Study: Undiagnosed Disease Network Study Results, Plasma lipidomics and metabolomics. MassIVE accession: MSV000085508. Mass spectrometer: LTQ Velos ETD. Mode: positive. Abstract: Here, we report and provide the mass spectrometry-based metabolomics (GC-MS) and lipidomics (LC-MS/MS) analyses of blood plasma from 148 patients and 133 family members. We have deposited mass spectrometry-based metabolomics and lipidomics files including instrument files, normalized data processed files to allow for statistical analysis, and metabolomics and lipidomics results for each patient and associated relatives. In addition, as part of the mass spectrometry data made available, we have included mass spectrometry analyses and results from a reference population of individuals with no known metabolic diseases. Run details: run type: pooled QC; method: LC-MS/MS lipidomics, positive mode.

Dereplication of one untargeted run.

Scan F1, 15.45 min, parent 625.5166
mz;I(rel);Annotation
625.5176;391;precursor
339.2888;999;C21H39O3+
203.1793;216;C15H23+
133.1010;205;C10H13+
121.1010;233;C9H13+
119.0853;257;C9H11+
109.1009;235;C8H13+
105.0696;190;C8H9+
95.0851;388;C7H11+
91.0538;213;C7H7+
Assignment: Likely formula C41H70O5 ([M+H-H2O]+, ion C41H69O4+). Likely class: Glycerolipids. Estimated probability 0.98.

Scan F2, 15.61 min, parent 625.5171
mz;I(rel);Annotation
625.5179;391;precursor
339.2888;999;C21H39O3+
203.1793;190;C15H23+
135.1167;211;C10H15+
133.1010;189;C10H13+
121.1009;244;C9H13+
119.0853;259;C9H11+
109.1008;236;C8H13+
95.0851;370;C7H11+
91.0538;216;C7H7+
Assignment: Likely formula C41H70O5 ([M+H-H2O]+, ion C41H69O4+). Likely class: Glycerolipids. Estimated probability 0.98.

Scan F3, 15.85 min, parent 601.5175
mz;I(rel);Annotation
601.5182;999;precursor
163.1478;138;C12H19+
135.1166;160;C10H15+
123.1165;150;C9H15+
121.1009;206;C9H13+
109.1008;289;C8H13+
107.0852;155;C8H11+
97.1007;105;C7H13+
95.0851;419;C7H11+
93.0694;193;C7H9+
Assignment: Likely formula C39H70O5 ([M+H-H2O]+, ion C39H69O4+). Likely class: Glycerolipids. Estimated probability 0.96.

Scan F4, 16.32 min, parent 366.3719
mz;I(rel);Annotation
366.3726;999;precursor
349.3464;410;C24H45O+ loss of NH3
331.3358;368;C24H43+ loss of H2O + NH3
149.1323;129;C11H17+
135.1168;139;C10H15+
128.1068;111;C7H14NO+
114.0911;121;C6H12NO+
111.1166;138;C8H15+
97.1008;185;C7H13+
95.0852;113;C7H11+
Assignment: Likely formula C24H47NO ([M+H]+, ion C24H48NO+). Likely class: Fatty Acyls. Estimated probability 0.98.

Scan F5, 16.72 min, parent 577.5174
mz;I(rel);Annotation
577.5179;999;precursor
265.2522;215;C18H33O+
239.2366;135;C16H31O+
135.1167;228;C10H15+
123.1166;190;C9H15+
121.1009;231;C9H13+
111.1165;122;C8H15+
109.1009;382;C8H13+
97.1008;233;C7H13+
95.0851;531;C7H11+
Assignment: The ion is C37H69O4+. Likely class: Glycerolipids. Estimated probability 1.00.

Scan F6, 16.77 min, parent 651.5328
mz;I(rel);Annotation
651.5338;999;precursor
145.1010;249;C11H13+
131.0853;395;C10H11+
119.0854;323;C9H11+
117.0696;258;C9H9+
109.1009;343;C8H13+
105.0696;326;C8H9+
95.0851;486;C7H11+
93.0694;294;C7H9+
91.0538;370;C7H7+
Assignment: Likely formula C43H72O5 ([M+H-H2O]+, ion C43H71O4+). Likely class: Glycerolipids. Estimated probability 0.95.

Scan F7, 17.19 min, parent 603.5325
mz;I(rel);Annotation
603.5338;999;precursor
263.2366;130;C18H31O+
137.1323;90;C10H17+
135.1167;95;C10H15+
123.1166;188;C9H15+
121.1009;107;C9H13+
109.1009;260;C8H13+
97.1008;124;C7H13+
95.0851;379;C7H11+
93.0695;65;C7H9+
Assignment: Likely formula C39H72O5 ([M+H-H2O]+, ion C39H71O4+). Likely class: Glycerolipids. Estimated probability 0.92.

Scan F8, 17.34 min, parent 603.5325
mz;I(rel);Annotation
603.5338;999;precursor
267.2678;75;C18H35O+
263.2366;155;C18H31O+
137.1323;100;C10H17+
123.1166;205;C9H15+
121.1009;89;C9H13+
111.1166;73;C8H15+
109.1008;270;C8H13+
97.1008;125;C7H13+
95.0851;424;C7H11+
Assignment: Likely formula C39H72O5 ([M+H-H2O]+, ion C39H71O4+). Likely class: Glycerolipids. Estimated probability 0.92.

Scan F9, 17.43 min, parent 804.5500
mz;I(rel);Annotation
804.5514;191;precursor
746.4820;99;
745.4783;392;C41H71NaO8P+ loss of C3H9N
622.4887;228;
621.4855;999;
600.5075;61;
599.5034;271;C39H67O4+
465.2374;51;
184.0734;43;
146.9817;599;C2H5NaO4P+
Assignment: Likely formula C44H80NO8P ([M+Na]+, ion C44H80NNaO8P+). Likely class: Glycerophospholipids. Estimated probability 0.93.

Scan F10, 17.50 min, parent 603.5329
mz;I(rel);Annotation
603.5339;999;precursor
263.2369;136;C18H31O+
137.1323;97;C10H17+
135.1166;85;C10H15+
123.1166;207;C9H15+
121.1010;96;C9H13+
109.1009;262;C8H13+
97.1008;132;C7H13+
95.0851;408;C7H11+
93.0695;73;C7H9+
Assignment: Likely formula C39H72O5 ([M+H-H2O]+, ion C39H71O4+). Likely class: Glycerolipids. Estimated probability 0.92.

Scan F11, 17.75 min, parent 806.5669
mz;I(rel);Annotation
747.5415;135;
746.5488;405;C44H77NO6P+ loss of C2H4O2
745.6091;47;
622.5724;70;
184.0742;999;C12H10NO+
Assignment: [M+H]+ of PC 38:6, C46H80NO8P (rule-based lipid annotation). Only the total of carbons and double bonds is known.

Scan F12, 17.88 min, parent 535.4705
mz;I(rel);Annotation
535.4713;999;precursor
253.2522;95;C17H33O+
209.1897;228;C14H25O+
191.1791;130;C14H23+
135.1167;209;C10H15+
123.1166;151;C9H15+
121.1009;256;C9H13+
109.1009;333;C8H13+
97.1008;170;C7H13+
95.0851;323;C7H11+
Assignment: The ion is C34H63O4+. Likely class: Glycerolipids. Estimated probability 0.95.

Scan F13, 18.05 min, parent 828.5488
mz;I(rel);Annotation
769.4778;148;C43H71NaO8P+ loss of C3H9N
646.4886;104;
645.4849;999;
623.5036;195;C41H67O4+
513.2377;42;C27H39NaO6P+
146.9816;371;C2H5NaO4P+
Assignment: Likely formula C46H80NO8P ([M+Na]+, ion C46H80NNaO8P+). Likely class: Glycerophospholipids. Estimated probability 0.97.

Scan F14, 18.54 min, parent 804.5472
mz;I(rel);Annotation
804.5521;40;precursor
745.4771;165;C41H71NaO8P+ loss of C3H9N
621.4844;999;
599.5015;156;
489.2379;40;
313.2730;78;C19H37O3+
184.0730;113;
146.9815;431;C2H5NaO4P+
Assignment: Likely formula C44H80NO8P ([M+Na]+, ion C44H80NNaO8P+). Likely class: Glycerophospholipids. Estimated probability 0.95.

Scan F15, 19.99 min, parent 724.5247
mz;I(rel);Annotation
364.2604;391;C18H39NO4P+
361.2732;999;C23H37O3+
269.2260;94;C20H29+
266.2839;222;C18H36N+
203.1791;193;C15H23+
133.1010;108;C10H13+
129.0544;121;C6H9O3+
121.1009;88;C9H13+
119.0853;140;C9H11+
95.0851;89;C7H11+
Assignment: The ion is C41H75NO7P+. Likely class: Glycerophospholipids. Estimated probability 1.00.

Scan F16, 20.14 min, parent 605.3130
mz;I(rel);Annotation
605.3145;524;precursor
343.0852;93;
335.1767;419;C19H28O3P+
297.1245;148;
279.1138;999;C15H20O3P+
271.2053;553;C19H27O+
243.1740;104;C17H23O+
223.0516;249;C11H12O3P+
215.1427;271;C15H19O+
213.1636;122;C16H21+
Assignment: Neutral formula C33H50O6P2 ([M+H]+); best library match Bis (2,4-di-tert-butylphenyl) pentaerythritol diphosphite, SMILES CC(C)(C)c1ccc(OP2OCC3(CO2)COP(Oc2ccc(C(C)(C)C)cc2C(C)(C)C)OC3)c(C(C)(C)C)c1.

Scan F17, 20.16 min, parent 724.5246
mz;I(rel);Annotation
364.2602;402;C18H39NO4P+
361.2729;999;C23H37O3+
269.2259;90;C20H29+
266.2837;222;C18H36N+
203.1790;199;C15H23+
133.1009;112;C10H13+
129.0543;114;C6H9O3+
121.1008;93;C9H13+
119.0852;152;C9H11+
95.0851;105;C7H11+
Assignment: The ion is C41H75NO7P+. Likely class: Glycerophospholipids. Estimated probability 1.00.

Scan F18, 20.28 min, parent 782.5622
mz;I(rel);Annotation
782.5672;92;precursor
723.4924;214;C39H73NaO8P+ loss of C3H9N
599.5001;710;
577.5179;479;C37H69O4+
467.2531;68;C23H41NaO6P+
184.0732;68;
146.9815;999;C2H5NaO4P+
Assignment: [M+Na]+ of PC 34:1, C42H82NO8P. Estimated probability 0.97.

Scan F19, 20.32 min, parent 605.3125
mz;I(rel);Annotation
605.3146;517;precursor
343.0854;92;
335.1766;431;C19H28O3P+
297.1244;136;
279.1139;999;C15H20O3P+
271.2053;577;C19H27O+
243.1740;104;C17H23O+
223.0516;251;C11H12O3P+
215.1427;265;C15H19O+
213.1636;115;C16H21+
Assignment: Level 2: Bis (2,4-di-tert-butylphenyl) pentaerythritol diphosphite | C33H50O6P2 | [M+H]+ | CC(C)(C)c1ccc(OP2OCC3(CO2)COP(Oc2ccc(C(C)(C)C)cc2C(C)(C)C)OC3)c(C(C)(C)C)c1 A positional isomer or stereoisomer could give the same spectrum.

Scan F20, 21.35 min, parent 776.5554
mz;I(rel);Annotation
392.2916;277;C20H43NO4P+
385.2732;999;C25H37O3+
294.3150;203;C20H40N+
184.0730;364;C5H15NO4P+
131.0853;79;C10H11+
119.0853;91;C9H11+
105.0696;78;C8H9+
95.0851;62;C7H11+
93.0694;94;C7H9+
91.0538;87;C7H7+
Assignment: The ion is C45H79NO7P+. Likely class: Glycerophospholipids. Estimated probability 1.00.
